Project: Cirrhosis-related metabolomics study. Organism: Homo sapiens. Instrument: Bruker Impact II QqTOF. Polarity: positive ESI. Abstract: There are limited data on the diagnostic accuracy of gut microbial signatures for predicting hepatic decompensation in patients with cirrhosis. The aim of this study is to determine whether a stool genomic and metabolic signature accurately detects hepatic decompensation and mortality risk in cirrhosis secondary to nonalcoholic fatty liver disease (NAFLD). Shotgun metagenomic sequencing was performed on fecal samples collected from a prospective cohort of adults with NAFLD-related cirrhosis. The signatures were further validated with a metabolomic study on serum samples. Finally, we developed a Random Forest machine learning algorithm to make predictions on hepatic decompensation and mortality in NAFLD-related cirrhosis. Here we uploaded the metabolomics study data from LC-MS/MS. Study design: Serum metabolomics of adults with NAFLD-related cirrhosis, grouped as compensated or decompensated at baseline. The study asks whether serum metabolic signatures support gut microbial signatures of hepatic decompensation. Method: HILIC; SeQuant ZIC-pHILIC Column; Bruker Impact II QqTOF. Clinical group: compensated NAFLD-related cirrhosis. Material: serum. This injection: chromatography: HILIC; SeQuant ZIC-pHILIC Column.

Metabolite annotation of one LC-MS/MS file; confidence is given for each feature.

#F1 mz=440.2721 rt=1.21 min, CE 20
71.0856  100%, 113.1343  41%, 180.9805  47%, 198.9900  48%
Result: The ion is C20H42NO7S+.
Structure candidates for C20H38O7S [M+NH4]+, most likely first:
- 0.30 Docusate, CCCCC(CC)COC(=O)CC(C(=O)OCC(CC)CCCC)S(=O)(=O)O
- 0.08 CC(COC(=O)CC(C(=O)OCC(C)CC(C)(C)C)S(=O)(=O)O)CC(C)(C)C
- 0.07 1,4-dioctoxy-1,4-dioxobutane-2-sulfonic acid, CCCCCCCCOC(=O)CC(C(=O)OCCCCCCCC)S(=O)(=O)O
- 0.06 1,4-di(octan-3-yloxy)-1,4-dioxobutane-2-sulfonic acid, CCCCCC(CC)OC(=O)CC(C(=O)OC(CC)CCCCC)S(=O)(=O)O
- 0.05 1,4-bis(6-methylheptoxy)-1,4-dioxobutane-2-sulfonic acid, CC(C)CCCCCOC(=O)CC(C(=O)OCCCCCC(C)C)S(=O)(=O)O
- 0.44 other

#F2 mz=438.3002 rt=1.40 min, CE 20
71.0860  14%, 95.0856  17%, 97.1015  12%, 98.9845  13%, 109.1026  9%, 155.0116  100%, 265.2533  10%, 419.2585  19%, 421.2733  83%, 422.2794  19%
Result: The ion is C21H45NO6P+.
Structure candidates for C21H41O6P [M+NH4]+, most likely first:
- 0.45 CPA(18:0/0:0), CCCCCCCCCCCCCCCCCC(=O)OCC1COP(=O)(O)O1
- 0.03 CCCCCCCC=CCCCCCCCCC1OCC(COP(=O)(O)O)O1
- 0.52 other

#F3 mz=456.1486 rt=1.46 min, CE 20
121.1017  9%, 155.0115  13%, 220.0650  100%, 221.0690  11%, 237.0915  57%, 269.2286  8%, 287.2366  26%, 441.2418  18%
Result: Unknown.

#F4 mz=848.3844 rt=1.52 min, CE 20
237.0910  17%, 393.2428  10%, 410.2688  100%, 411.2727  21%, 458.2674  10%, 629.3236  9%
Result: Not annotated.

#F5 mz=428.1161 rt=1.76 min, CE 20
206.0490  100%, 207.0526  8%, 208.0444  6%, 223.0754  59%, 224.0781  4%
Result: No annotation.

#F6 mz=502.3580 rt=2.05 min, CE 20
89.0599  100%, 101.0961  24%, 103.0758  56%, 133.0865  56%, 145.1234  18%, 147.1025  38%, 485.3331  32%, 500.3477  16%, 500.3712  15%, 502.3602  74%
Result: C23H52NO10+; most likely C23H48O10 as [M+NH4]+. No structure assigned.
Structure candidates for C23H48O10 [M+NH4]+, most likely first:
- 0.18 CCCCOCCOCCOCCOCCOCCOCCOCCOCCOCCOC
- 0.82 other

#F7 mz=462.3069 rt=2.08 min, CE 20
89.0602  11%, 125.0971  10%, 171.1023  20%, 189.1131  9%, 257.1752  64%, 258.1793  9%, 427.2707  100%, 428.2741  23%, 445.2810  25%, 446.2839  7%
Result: C23H44NO8+; most likely C23H40O8 as [M+NH4]+. No structure assigned.
Structure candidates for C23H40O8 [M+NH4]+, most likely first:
- 0.07 CC(C)(COC(=O)CCCCCCCC(=O)O)COC(=O)CCCCCCCC(=O)O (in silico)
- 0.07 O=C(O)CCCCCCCC(=O)OCCCCCOC(=O)CCCCCCCC(=O)O (in silico)
- 0.86 other

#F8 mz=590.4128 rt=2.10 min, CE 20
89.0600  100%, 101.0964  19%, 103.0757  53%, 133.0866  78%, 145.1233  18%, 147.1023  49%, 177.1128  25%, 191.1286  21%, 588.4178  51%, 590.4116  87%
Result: C27H60NO12+; most likely C27H56O12 as [M+NH4]+. No structure assigned.
